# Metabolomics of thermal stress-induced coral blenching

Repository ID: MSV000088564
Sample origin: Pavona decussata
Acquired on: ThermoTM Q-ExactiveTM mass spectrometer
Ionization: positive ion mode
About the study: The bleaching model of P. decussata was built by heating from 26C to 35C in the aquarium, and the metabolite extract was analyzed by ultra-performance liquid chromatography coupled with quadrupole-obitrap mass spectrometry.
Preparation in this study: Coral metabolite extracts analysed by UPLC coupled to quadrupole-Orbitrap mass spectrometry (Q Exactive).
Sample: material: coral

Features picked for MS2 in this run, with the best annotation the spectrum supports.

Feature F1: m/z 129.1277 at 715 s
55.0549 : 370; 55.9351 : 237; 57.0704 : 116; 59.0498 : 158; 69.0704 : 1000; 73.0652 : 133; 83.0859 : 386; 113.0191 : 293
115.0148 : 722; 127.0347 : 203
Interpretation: Likely formula C8H16O ([M+H]+, ion C8H17O+). (p = 0.94).
Peak assignments: m/z 83.0859 C6H11+ (C2H6O lost); m/z 73.0652 C4H9O+ (C4H8 lost); m/z 69.0704 C5H9+ (C3H8O lost); m/z 59.0498 C3H7O+ (C5H10 lost); m/z 57.0704 C4H9+ (C4H8O lost); m/z 55.0549 C4H7+ (C4H10O lost)
Possible structures for C8H16O [M+H]+ (probability): 1-Octen-3-ol, C=CC(O)CCCCC: 0.44; something else: 0.56

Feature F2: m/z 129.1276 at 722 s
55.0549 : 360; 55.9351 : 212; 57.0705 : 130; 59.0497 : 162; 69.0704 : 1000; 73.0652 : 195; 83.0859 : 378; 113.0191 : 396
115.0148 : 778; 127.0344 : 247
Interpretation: Likely formula C8H16O ([M+H]+, ion C8H17O+). (p = 0.94).
Peak assignments: m/z 83.0859 C6H11+ (C2H6O lost); m/z 73.0652 C4H9O+ (C4H8 lost); m/z 69.0704 C5H9+ (C3H8O lost); m/z 59.0497 C3H7O+ (C5H10 lost); m/z 57.0705 C4H9+ (C4H8O lost); m/z 55.0549 C4H7+ (C4H10O lost)
Possible structures for C8H16O [M+H]+ (probability): 1-Octen-3-ol, C=CC(O)CCCCC: 0.44; something else: 0.56

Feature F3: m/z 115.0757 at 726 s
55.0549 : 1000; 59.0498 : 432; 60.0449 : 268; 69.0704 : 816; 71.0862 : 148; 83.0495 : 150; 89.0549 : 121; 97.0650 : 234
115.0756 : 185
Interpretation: Likely formula C6H10O2 ([M+H]+, ion C6H11O2+). (p = 0.94).
Peak assignments: m/z 115.0756 C6H11O2+ precursor; m/z 97.0650 C6H9O+ (H2O lost); m/z 83.0495 C5H7O+ (CH4O lost); m/z 71.0862 C5H11+ (CO2 lost); m/z 69.0704 C5H9+ (CH2O2 lost); m/z 59.0498 C3H7O+ (C3H4O lost); m/z 55.0549 C4H7+ (C2H4O2 lost)

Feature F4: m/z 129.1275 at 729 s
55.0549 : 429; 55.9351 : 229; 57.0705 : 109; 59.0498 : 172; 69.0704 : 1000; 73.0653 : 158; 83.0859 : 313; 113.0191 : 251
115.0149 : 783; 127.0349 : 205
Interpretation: Likely formula C8H16O ([M+H]+, ion C8H17O+). (p = 0.94).
Peak assignments: m/z 83.0859 C6H11+ (C2H6O lost); m/z 73.0653 C4H9O+ (C4H8 lost); m/z 69.0704 C5H9+ (C3H8O lost); m/z 59.0498 C3H7O+ (C5H10 lost); m/z 57.0705 C4H9+ (C4H8O lost); m/z 55.0549 C4H7+ (C4H10O lost)
Possible structures for C8H16O [M+H]+ (probability): 1-Octen-3-ol, C=CC(O)CCCCC: 0.44; something else: 0.56

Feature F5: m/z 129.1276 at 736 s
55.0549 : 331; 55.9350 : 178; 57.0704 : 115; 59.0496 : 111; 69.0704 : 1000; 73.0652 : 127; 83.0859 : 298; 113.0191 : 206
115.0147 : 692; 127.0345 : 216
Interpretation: Likely formula C8H16O ([M+H]+, ion C8H17O+). (p = 0.94).
Peak assignments: m/z 83.0859 C6H11+ (C2H6O lost); m/z 73.0652 C4H9O+ (C4H8 lost); m/z 69.0704 C5H9+ (C3H8O lost); m/z 59.0496 C3H7O+ (C5H10 lost); m/z 57.0704 C4H9+ (C4H8O lost); m/z 55.0549 C4H7+ (C4H10O lost)
Possible structures for C8H16O [M+H]+ (probability): 1-Octen-3-ol, C=CC(O)CCCCC: 0.44; something else: 0.56

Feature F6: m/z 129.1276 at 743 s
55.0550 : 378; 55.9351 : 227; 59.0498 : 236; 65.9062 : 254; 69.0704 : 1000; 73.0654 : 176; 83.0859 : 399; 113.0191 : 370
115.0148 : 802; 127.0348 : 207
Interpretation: Likely formula C8H16O ([M+H]+, ion C8H17O+). (p = 0.93).
Peak assignments: m/z 83.0859 C6H11+ (C2H6O lost); m/z 73.0654 C4H9O+ (C4H8 lost); m/z 69.0704 C5H9+ (C3H8O lost); m/z 59.0498 C3H7O+ (C5H10 lost); m/z 55.0550 C4H7+ (C4H10O lost)
Possible structures for C8H16O [M+H]+ (probability): 1-Octen-3-ol, C=CC(O)CCCCC: 0.44; something else: 0.56

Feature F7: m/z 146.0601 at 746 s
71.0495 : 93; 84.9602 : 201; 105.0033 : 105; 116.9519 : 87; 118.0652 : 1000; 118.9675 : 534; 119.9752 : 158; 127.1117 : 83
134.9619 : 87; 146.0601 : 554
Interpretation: Composition C9H8NO+; not identified further. (p = 0.97).
Peak assignments: m/z 146.0601 C9H8NO+ precursor; m/z 118.0652 C8H8N+ (CO lost)

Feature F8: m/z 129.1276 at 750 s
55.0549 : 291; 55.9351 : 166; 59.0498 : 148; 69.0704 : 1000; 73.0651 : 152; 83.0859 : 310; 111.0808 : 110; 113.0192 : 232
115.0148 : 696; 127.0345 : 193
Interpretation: Likely formula C8H16O ([M+H]+, ion C8H17O+). (p = 0.94).
Peak assignments: m/z 83.0859 C6H11+ (C2H6O lost); m/z 73.0651 C4H9O+ (C4H8 lost); m/z 69.0704 C5H9+ (C3H8O lost); m/z 59.0498 C3H7O+ (C5H10 lost); m/z 55.0549 C4H7+ (C4H10O lost)
Possible structures for C8H16O [M+H]+ (probability): 1-Octen-3-ol, C=CC(O)CCCCC: 0.44; something else: 0.56

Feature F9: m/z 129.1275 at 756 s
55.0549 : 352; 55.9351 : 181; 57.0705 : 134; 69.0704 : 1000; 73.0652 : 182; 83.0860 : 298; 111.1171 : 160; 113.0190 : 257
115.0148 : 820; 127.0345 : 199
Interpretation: Likely formula C8H16O ([M+H]+, ion C8H17O+). (p = 0.94).
Peak assignments: m/z 111.1171 C8H15+ (H2O lost); m/z 83.0860 C6H11+ (C2H6O lost); m/z 73.0652 C4H9O+ (C4H8 lost); m/z 69.0704 C5H9+ (C3H8O lost); m/z 57.0705 C4H9+ (C4H8O lost); m/z 55.0549 C4H7+ (C4H10O lost)
Possible structures for C8H16O [M+H]+ (probability): 1-Octen-3-ol, C=CC(O)CCCCC: 0.44; something else: 0.56

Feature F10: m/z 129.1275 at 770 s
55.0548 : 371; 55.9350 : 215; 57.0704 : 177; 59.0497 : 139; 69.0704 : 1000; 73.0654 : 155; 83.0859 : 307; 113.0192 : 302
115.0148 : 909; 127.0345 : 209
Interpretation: Likely formula C8H16O ([M+H]+, ion C8H17O+). (p = 0.94).
Peak assignments: m/z 83.0859 C6H11+ (C2H6O lost); m/z 73.0654 C4H9O+ (C4H8 lost); m/z 69.0704 C5H9+ (C3H8O lost); m/z 59.0497 C3H7O+ (C5H10 lost); m/z 57.0704 C4H9+ (C4H8O lost); m/z 55.0548 C4H7+ (C4H10O lost)
Possible structures for C8H16O [M+H]+ (probability): 1-Octen-3-ol, C=CC(O)CCCCC: 0.44; something else: 0.56

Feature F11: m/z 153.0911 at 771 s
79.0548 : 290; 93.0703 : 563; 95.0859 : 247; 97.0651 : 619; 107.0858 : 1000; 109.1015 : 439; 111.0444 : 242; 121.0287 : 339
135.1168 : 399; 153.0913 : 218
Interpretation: Likely formula C9H12O2 ([M+H]+, ion C9H13O2+). (p = 0.75).
Peak assignments: m/z 153.0913 C9H13O2+ precursor; m/z 111.0444 C6H7O2+ (C3H6 lost); m/z 109.1015 C8H13+ (CO2 lost); m/z 107.0858 C8H11+ (CH2O2 lost); m/z 97.0651 C6H9O+ (C3H4O lost); m/z 95.0859 C7H11+ (C2H2O2 lost); m/z 93.0703 C7H9+ (C2H4O2 lost); m/z 79.0548 C6H7+ (C3H6O2 lost)
Possible structures for C9H12O2 [M+H]+ (probability): 2-Propenyl 2,4-hexadienoate, C=CCOC(=O)C=CC=CC: 0.07; [(2Z,4Z)-hepta-2,4,6-trienyl] acetate, C=CC=CC=CCOC(C)=O: 0.04; something else: 0.89

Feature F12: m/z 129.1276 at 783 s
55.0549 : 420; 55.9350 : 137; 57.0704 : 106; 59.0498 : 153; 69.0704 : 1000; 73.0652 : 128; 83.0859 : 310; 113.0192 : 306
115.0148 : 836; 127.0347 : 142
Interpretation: Likely formula C8H16O ([M+H]+, ion C8H17O+). (p = 0.94).
Peak assignments: m/z 83.0859 C6H11+ (C2H6O lost); m/z 73.0652 C4H9O+ (C4H8 lost); m/z 69.0704 C5H9+ (C3H8O lost); m/z 59.0498 C3H7O+ (C5H10 lost); m/z 57.0704 C4H9+ (C4H8O lost); m/z 55.0549 C4H7+ (C4H10O lost)
Possible structures for C8H16O [M+H]+ (probability): 1-Octen-3-ol, C=CC(O)CCCCC: 0.44; something else: 0.56

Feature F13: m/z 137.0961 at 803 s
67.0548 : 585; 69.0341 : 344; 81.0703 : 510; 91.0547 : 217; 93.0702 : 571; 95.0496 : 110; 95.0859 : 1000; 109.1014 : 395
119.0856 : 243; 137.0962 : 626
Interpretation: Composition C9H13O+; not identified further. (p = 1.00).
Peak assignments: m/z 137.0962 C9H13O+ precursor; m/z 119.0856 C9H11+ (H2O lost); m/z 109.1014 C8H13+ (CO lost); m/z 95.0859 C7H11+ (C2H2O lost); m/z 95.0496 C6H7O+ (C3H6 lost); m/z 93.0702 C7H9+ (C2H4O lost); m/z 91.0547 C7H7+ (C2H6O lost); m/z 81.0703 C6H9+ (C3H4O lost); m/z 69.0341 C4H5O+ (C5H8 lost); m/z 67.0548 C5H7+ (C4H6O lost)

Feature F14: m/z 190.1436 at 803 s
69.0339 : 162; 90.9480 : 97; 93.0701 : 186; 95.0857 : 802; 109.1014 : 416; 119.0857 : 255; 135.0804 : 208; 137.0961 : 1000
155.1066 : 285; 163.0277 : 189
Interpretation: Likely formula C9H16O3 ([M+NH4]+, ion C9H20NO3+). (p = 0.94).
Peak assignments: m/z 155.1066 C9H15O2+ (H2O + NH3 lost); m/z 137.0961 C9H13O+ (2 H2O + NH3 lost); m/z 119.0857 C9H11+ (H9NO3 lost); m/z 109.1014 C8H13+ (CH7NO3 lost); m/z 95.0857 C7H11+ (C2H9NO3 lost); m/z 93.0701 C7H9+ (C2H11NO3 lost); m/z 69.0339 C4H5O+ (C5H15NO2 lost)

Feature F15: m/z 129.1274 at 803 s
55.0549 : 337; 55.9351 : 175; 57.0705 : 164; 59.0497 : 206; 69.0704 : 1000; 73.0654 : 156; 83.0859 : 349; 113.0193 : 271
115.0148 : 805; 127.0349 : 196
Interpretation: Likely formula C8H16O ([M+H]+, ion C8H17O+). (p = 0.94).
Peak assignments: m/z 83.0859 C6H11+ (C2H6O lost); m/z 73.0654 C4H9O+ (C4H8 lost); m/z 69.0704 C5H9+ (C3H8O lost); m/z 59.0497 C3H7O+ (C5H10 lost); m/z 57.0705 C4H9+ (C4H8O lost); m/z 55.0549 C4H7+ (C4H10O lost)
Possible structures for C8H16O [M+H]+ (probability): 1-Octen-3-ol, C=CC(O)CCCCC: 0.44; something else: 0.56

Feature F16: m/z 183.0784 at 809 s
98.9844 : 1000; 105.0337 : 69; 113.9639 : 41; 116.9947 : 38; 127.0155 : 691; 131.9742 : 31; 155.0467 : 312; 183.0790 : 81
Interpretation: [M+H]+ of C6H15O4P: Triethyl phosphate, CCOP(=O)(OCC)OCC. Likely class: Organic phosphoric acids and derivatives. (p = 0.97).
Peak assignments: m/z 183.0790 C6H16O4P+ precursor; m/z 155.0467 C4H12O4P+ (C2H4 lost); m/z 127.0155 C2H8O4P+ (C4H8 lost); m/z 98.9844 H4O4P+ (C6H12 lost)
Possible structures for C6H15O4P [M+H]+ (probability): Triethyl phosphate, CCOP(=O)(OCC)OCC: 0.97; something else: 0.03

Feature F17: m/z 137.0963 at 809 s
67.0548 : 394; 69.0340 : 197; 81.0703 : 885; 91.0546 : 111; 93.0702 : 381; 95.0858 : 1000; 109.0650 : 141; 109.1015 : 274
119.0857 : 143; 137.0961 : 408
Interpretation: Composition C9H13O+; not identified further. (p = 1.00).
Peak assignments: m/z 137.0961 C9H13O+ precursor; m/z 119.0857 C9H11+ (H2O lost); m/z 109.1015 C8H13+ (CO lost); m/z 109.0650 C7H9O+ (C2H4 lost); m/z 95.0858 C7H11+ (C2H2O lost); m/z 93.0702 C7H9+ (C2H4O lost); m/z 91.0546 C7H7+ (C2H6O lost); m/z 81.0703 C6H9+ (C3H4O lost); m/z 69.0340 C4H5O+ (C5H8 lost); m/z 67.0548 C5H7+ (C4H6O lost)

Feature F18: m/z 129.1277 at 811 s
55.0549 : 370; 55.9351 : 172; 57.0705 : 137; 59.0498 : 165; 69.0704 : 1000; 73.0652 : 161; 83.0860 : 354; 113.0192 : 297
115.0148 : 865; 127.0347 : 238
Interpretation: Likely formula C8H16O ([M+H]+, ion C8H17O+). (p = 0.95).
Peak assignments: m/z 83.0860 C6H11+ (C2H6O lost); m/z 73.0652 C4H9O+ (C4H8 lost); m/z 69.0704 C5H9+ (C3H8O lost); m/z 59.0498 C3H7O+ (C5H10 lost); m/z 57.0705 C4H9+ (C4H8O lost); m/z 55.0549 C4H7+ (C4H10O lost)
Possible structures for C8H16O [M+H]+ (probability): 1-Octen-3-ol, C=CC(O)CCCCC: 0.44; something else: 0.56

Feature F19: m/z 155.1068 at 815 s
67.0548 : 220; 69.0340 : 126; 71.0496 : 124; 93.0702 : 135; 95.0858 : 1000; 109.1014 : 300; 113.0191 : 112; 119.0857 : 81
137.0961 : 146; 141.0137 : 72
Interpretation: Composition C9H15O2+; not identified further. (p = 1.00).
Peak assignments: m/z 137.0961 C9H13O+ (H2O lost); m/z 119.0857 C9H11+ (2 H2O lost); m/z 109.1014 C8H13+ (CH2O2 lost); m/z 95.0858 C7H11+ (C2H4O2 lost); m/z 93.0702 C7H9+ (C2H6O2 lost); m/z 71.0496 C4H7O+ (C5H8O lost); m/z 69.0340 C4H5O+ (C5H10O lost); m/z 67.0548 C5H7+ (C4H8O2 lost)

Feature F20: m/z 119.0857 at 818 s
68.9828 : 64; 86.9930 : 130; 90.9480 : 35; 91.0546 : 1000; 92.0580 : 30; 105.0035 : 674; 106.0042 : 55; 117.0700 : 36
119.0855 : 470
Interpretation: Composition C9H11+; not identified further. This ion alone may not settle the call. (p = 0.98).
Peak assignments: m/z 119.0855 C9H11+ precursor; m/z 91.0546 C7H7+ (C2H4 lost)

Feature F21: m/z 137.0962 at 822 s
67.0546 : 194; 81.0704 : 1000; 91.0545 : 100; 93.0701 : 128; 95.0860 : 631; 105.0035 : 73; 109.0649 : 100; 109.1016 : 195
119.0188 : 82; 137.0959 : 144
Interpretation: Composition C9H13O+; not identified further. (p = 1.00).
Peak assignments: m/z 137.0959 C9H13O+ precursor; m/z 109.1016 C8H13+ (CO lost); m/z 109.0649 C7H9O+ (C2H4 lost); m/z 95.0860 C7H11+ (C2H2O lost); m/z 93.0701 C7H9+ (C2H4O lost); m/z 91.0545 C7H7+ (C2H6O lost); m/z 81.0704 C6H9+ (C3H4O lost); m/z 67.0546 C5H7+ (C4H6O lost)

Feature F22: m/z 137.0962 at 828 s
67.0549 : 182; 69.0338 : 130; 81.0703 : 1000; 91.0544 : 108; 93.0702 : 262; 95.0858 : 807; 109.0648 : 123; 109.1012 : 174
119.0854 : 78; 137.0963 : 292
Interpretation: Composition C9H13O+; not identified further. (p = 1.00).
Peak assignments: m/z 137.0963 C9H13O+ precursor; m/z 119.0854 C9H11+ (H2O lost); m/z 109.1012 C8H13+ (CO lost); m/z 109.0648 C7H9O+ (C2H4 lost); m/z 95.0858 C7H11+ (C2H2O lost); m/z 93.0702 C7H9+ (C2H4O lost); m/z 91.0544 C7H7+ (C2H6O lost); m/z 81.0703 C6H9+ (C3H4O lost); m/z 69.0338 C4H5O+ (C5H8 lost); m/z 67.0549 C5H7+ (C4H6O lost)

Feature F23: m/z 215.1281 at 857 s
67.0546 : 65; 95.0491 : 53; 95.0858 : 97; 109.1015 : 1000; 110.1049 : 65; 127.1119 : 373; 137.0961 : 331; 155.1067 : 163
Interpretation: Likely formula C11H18O4 ([M+H]+, ion C11H19O4+). (p = 0.95).
Peak assignments: m/z 155.1067 C9H15O2+ (C2H4O2 lost); m/z 137.0961 C9H13O+ (C2H6O3 lost); m/z 127.1119 C8H15O+ (C3H4O3 lost); m/z 109.1015 C8H13+ (C3H6O4 lost); m/z 95.0858 C7H11+ (C4H8O4 lost); m/z 95.0491 C6H7O+ (C5H12O3 lost); m/z 67.0546 C5H7+ (C6H12O4 lost)

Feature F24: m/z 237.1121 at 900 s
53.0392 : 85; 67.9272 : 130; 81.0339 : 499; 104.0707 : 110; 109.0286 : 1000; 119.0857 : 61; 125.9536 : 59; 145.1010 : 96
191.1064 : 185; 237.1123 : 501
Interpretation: Likely formula C13H16O4 ([M+H]+, ion C13H17O4+). (p = 0.70).
Peak assignments: m/z 237.1123 C13H17O4+ precursor; m/z 191.1064 C12H15O2+ (CH2O2 lost); m/z 145.1010 C11H13+ (C2H4O4 lost); m/z 119.0857 C9H11+ (C4H6O4 lost); m/z 109.0286 C6H5O2+ (C7H12O2 lost); m/z 81.0339 C5H5O+ (C8H12O3 lost); m/z 53.0392 C4H5+ (C9H12O4 lost)
Possible structures for C13H16O4 [M+H]+ (probability): O=Cc1ccc(COC(=O)C2CCCCC2)o1 (in silico): 0.09; [5-[(5-ethylfuran-2-yl)methoxymethyl]furan-2-yl]methanol, CCc1ccc(COCc2ccc(CO)o2)o1: 0.04; something else: 0.87

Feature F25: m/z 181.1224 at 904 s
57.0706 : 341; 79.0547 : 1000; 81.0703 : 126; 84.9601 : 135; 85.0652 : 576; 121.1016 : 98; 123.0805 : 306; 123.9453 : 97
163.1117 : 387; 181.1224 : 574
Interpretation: Composition C11H17O2+; not identified further. (p = 0.94).
Peak assignments: m/z 181.1224 C11H17O2+ precursor; m/z 163.1117 C11H15O+ (H2O lost); m/z 123.0805 C8H11O+ (C3H6O lost); m/z 121.1016 C9H13+ (C2H4O2 lost); m/z 85.0652 C5H9O+ (C6H8O lost); m/z 81.0703 C6H9+ (C5H8O2 lost); m/z 79.0547 C6H7+ (C5H10O2 lost); m/z 57.0706 C4H9+ (C7H8O2 lost)

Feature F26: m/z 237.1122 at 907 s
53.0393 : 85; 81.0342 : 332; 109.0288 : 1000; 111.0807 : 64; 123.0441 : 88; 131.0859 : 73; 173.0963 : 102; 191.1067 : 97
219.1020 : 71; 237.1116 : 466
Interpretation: Likely formula C13H16O4 ([M+H]+, ion C13H17O4+). (p = 0.71).
Peak assignments: m/z 237.1116 C13H17O4+ precursor; m/z 219.1020 C13H15O3+ (H2O lost); m/z 191.1067 C12H15O2+ (CH2O2 lost); m/z 173.0963 C12H13O+ (CH2O2 + H2O lost); m/z 131.0859 C10H11+ (C3H6O4 lost); m/z 123.0441 C7H7O2+ (C6H10O2 lost); m/z 111.0807 C7H11O+ (C6H6O3 lost); m/z 109.0288 C6H5O2+ (C7H12O2 lost); m/z 81.0342 C5H5O+ (C8H12O3 lost); m/z 53.0393 C4H5+ (C9H12O4 lost)
Possible structures for C13H16O4 [M+H]+ (probability): O=Cc1ccc(COC(=O)C2CCCCC2)o1 (in silico): 0.09; [5-[(5-ethylfuran-2-yl)methoxymethyl]furan-2-yl]methanol, CCc1ccc(COCc2ccc(CO)o2)o1: 0.04; something else: 0.87

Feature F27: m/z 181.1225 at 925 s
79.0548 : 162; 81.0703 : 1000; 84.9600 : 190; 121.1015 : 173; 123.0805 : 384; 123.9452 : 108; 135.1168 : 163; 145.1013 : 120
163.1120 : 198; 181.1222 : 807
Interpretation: Composition C11H17O2+; not identified further. (p = 1.00).
Peak assignments: m/z 181.1222 C11H17O2+ precursor; m/z 163.1120 C11H15O+ (H2O lost); m/z 145.1013 C11H13+ (2 H2O lost); m/z 135.1168 C10H15+ (CH2O2 lost); m/z 123.0805 C8H11O+ (C3H6O lost); m/z 121.1015 C9H13+ (C2H4O2 lost); m/z 81.0703 C6H9+ (C5H8O2 lost); m/z 79.0548 C6H7+ (C5H10O2 lost)

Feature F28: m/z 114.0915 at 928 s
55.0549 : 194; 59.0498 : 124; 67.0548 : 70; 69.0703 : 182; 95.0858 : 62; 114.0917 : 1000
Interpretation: Composition C6H12NO+; not identified further. (p = 1.00).
Peak assignments: m/z 114.0917 C6H12NO+ precursor; m/z 69.0703 C5H9+ (CH3NO lost); m/z 67.0548 C5H7+ (CH5NO lost); m/z 59.0498 C3H7O+ (C3H5N lost); m/z 55.0549 C4H7+ (C2H5NO lost)

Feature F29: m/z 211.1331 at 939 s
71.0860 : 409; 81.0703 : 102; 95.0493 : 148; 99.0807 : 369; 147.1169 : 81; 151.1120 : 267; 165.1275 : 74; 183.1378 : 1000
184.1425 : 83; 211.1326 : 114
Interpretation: Composition C12H19O3+; not identified further. (p = 1.00).
Peak assignments: m/z 211.1326 C12H19O3+ precursor; m/z 183.1378 C11H19O2+ (CO lost); m/z 165.1275 C11H17O+ (CH2O2 lost); m/z 151.1120 C10H15O+ (C2H4O2 lost); m/z 147.1169 C11H15+ (CH2O2 + H2O lost); m/z 99.0807 C6H11O+ (C6H8O2 lost); m/z 95.0493 C6H7O+ (C6H12O2 lost); m/z 81.0703 C6H9+ (C6H10O3 lost); m/z 71.0860 C5H11+ (C7H8O3 lost)

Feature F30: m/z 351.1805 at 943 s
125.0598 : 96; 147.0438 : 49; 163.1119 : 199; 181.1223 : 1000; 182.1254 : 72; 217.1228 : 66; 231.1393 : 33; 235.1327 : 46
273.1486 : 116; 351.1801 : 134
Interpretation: Ion formula probably C19H27O6+. (p = 0.82).
Peak assignments: m/z 351.1801 C19H27O6+ precursor; m/z 273.1486 C17H21O3+ (C2H6O3 lost); m/z 235.1327 C14H19O3+ (C5H8O3 lost); m/z 217.1228 C14H17O2+ (C5H10O4 lost); m/z 181.1223 C11H17O2+ (C8H10O4 lost); m/z 163.1119 C11H15O+ (C8H12O5 lost); m/z 147.0438 C9H7O2+; m/z 125.0598 C7H9O2+
Possible structures for C19H26O6 [M+H]+ (probability): CC(=CC=C(O)C(=O)O)C(=O)CCC1C(=O)CCC2(C)C(O)CCC12: 0.24; something else: 0.76

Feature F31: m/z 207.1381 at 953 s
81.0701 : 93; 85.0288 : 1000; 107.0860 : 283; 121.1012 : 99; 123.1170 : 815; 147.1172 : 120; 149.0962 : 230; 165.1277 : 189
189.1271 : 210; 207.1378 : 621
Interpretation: Composition C13H19O2+; not identified further. (p = 1.00).
Peak assignments: m/z 207.1378 C13H19O2+ precursor; m/z 189.1271 C13H17O+ (H2O lost); m/z 165.1277 C11H17O+ (C2H2O lost); m/z 149.0962 C10H13O+ (C3H6O lost); m/z 147.1172 C11H15+ (C2H4O2 lost); m/z 123.1170 C9H15+ (C4H4O2 lost); m/z 121.1012 C9H13+ (C4H6O2 lost); m/z 107.0860 C8H11+ (C5H8O2 lost); m/z 85.0288 C4H5O2+ (C9H14 lost); m/z 81.0701 C6H9+ (C7H10O2 lost)

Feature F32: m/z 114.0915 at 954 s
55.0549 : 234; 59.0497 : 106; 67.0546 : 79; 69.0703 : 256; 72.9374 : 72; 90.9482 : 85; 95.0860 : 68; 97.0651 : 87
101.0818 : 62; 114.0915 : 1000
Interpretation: Composition C6H12NO+; not identified further. (p = 1.00).
Peak assignments: m/z 114.0915 C6H12NO+ precursor; m/z 97.0651 C6H9O+ (NH3 lost); m/z 69.0703 C5H9+ (CH3NO lost); m/z 67.0546 C5H7+ (CH5NO lost); m/z 59.0497 C3H7O+ (C3H5N lost); m/z 55.0549 C4H7+ (C2H5NO lost)

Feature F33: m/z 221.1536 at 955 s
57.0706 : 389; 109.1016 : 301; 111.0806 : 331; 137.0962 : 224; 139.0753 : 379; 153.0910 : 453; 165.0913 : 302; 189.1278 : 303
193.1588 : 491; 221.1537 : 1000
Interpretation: Composition C14H21O2+; not identified further. (p = 1.00).
Peak assignments: m/z 221.1537 C14H21O2+ precursor; m/z 193.1588 C13H21O+ (CO lost); m/z 189.1278 C13H17O+ (CH4O lost); m/z 165.0913 C10H13O2+ (C4H8 lost); m/z 153.0910 C9H13O2+ (C5H8 lost); m/z 139.0753 C8H11O2+ (C6H10 lost); m/z 137.0962 C9H13O+ (C5H8O lost); m/z 111.0806 C7H11O+ (C7H10O lost); m/z 109.1016 C8H13+ (C6H8O2 lost); m/z 57.0706 C4H9+ (C10H12O2 lost)

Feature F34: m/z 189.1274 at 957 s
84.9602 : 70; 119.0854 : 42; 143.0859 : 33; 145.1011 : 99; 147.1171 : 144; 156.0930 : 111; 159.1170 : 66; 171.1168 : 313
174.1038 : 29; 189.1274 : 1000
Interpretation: Composition C13H17O+; not identified further. (p = 1.00).
Peak assignments: m/z 189.1274 C13H17O+ precursor; m/z 171.1168 C13H15+ (H2O lost); m/z 159.1170 C12H15+ (CH2O lost); m/z 156.0930 C12H12+•; m/z 147.1171 C11H15+ (C2H2O lost); m/z 145.1011 C11H13+ (C2H4O lost); m/z 143.0859 C11H11+ (C2H6O lost); m/z 119.0854 C9H11+ (C4H6O lost)

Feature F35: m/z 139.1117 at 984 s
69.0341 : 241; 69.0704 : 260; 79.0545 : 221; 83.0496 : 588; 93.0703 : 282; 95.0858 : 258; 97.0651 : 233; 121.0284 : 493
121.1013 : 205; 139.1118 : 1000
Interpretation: Composition C9H15O+; not identified further. (p = 1.00).
Peak assignments: m/z 139.1118 C9H15O+ precursor; m/z 121.1013 C9H13+ (H2O lost); m/z 97.0651 C6H9O+ (C3H6 lost); m/z 95.0858 C7H11+ (C2H4O lost); m/z 93.0703 C7H9+ (C2H6O lost); m/z 83.0496 C5H7O+ (C4H8 lost); m/z 79.0545 C6H7+ (C3H8O lost); m/z 69.0704 C5H9+ (C4H6O lost); m/z 69.0341 C4H5O+ (C5H10 lost)

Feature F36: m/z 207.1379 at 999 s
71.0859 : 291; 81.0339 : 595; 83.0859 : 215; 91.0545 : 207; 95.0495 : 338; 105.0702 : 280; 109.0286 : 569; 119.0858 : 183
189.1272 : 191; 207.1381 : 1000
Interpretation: Composition C13H19O2+; not identified further. (p = 0.99).
Peak assignments: m/z 207.1381 C13H19O2+ precursor; m/z 189.1272 C13H17O+ (H2O lost); m/z 119.0858 C9H11+ (C4H8O2 lost); m/z 109.0286 C6H5O2+ (C7H14 lost); m/z 105.0702 C8H9+ (C5H10O2 lost); m/z 95.0495 C6H7O+ (C7H12O lost); m/z 91.0545 C7H7+ (C6H12O2 lost); m/z 83.0859 C6H11+ (C7H8O2 lost); m/z 81.0339 C5H5O+ (C8H14O lost); m/z 71.0859 C5H11+ (C8H8O2 lost)

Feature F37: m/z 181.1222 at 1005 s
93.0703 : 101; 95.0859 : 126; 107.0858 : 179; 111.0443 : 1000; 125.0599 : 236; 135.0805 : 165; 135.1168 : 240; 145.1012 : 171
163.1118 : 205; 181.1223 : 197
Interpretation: Composition C11H17O2+; not identified further. (p = 1.00).
Peak assignments: m/z 181.1223 C11H17O2+ precursor; m/z 163.1118 C11H15O+ (H2O lost); m/z 145.1012 C11H13+ (2 H2O lost); m/z 135.1168 C10H15+ (CH2O2 lost); m/z 135.0805 C9H11O+ (C2H6O lost); m/z 125.0599 C7H9O2+ (C4H8 lost); m/z 111.0443 C6H7O2+ (C5H10 lost); m/z 107.0858 C8H11+ (C3H6O2 lost); m/z 95.0859 C7H11+ (C4H6O2 lost); m/z 93.0703 C7H9+ (C4H8O2 lost)

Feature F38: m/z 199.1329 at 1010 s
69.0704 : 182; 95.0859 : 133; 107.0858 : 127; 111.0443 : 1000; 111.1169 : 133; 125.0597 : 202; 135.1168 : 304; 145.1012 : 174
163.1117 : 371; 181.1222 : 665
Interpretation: Composition C11H19O3+; not identified further. (p = 1.00).
Peak assignments: m/z 181.1222 C11H17O2+ (H2O lost); m/z 163.1117 C11H15O+ (2 H2O lost); m/z 145.1012 C11H13+ (3 H2O lost); m/z 135.1168 C10H15+ (CH2O2 + H2O lost); m/z 125.0597 C7H9O2+ (C4H10O lost); m/z 111.1169 C8H15+ (C3H4O3 lost); m/z 111.0443 C6H7O2+ (C5H12O lost); m/z 107.0858 C8H11+ (C3H8O3 lost); m/z 95.0859 C7H11+ (C4H8O3 lost); m/z 69.0704 C5H9+ (C6H10O3 lost)
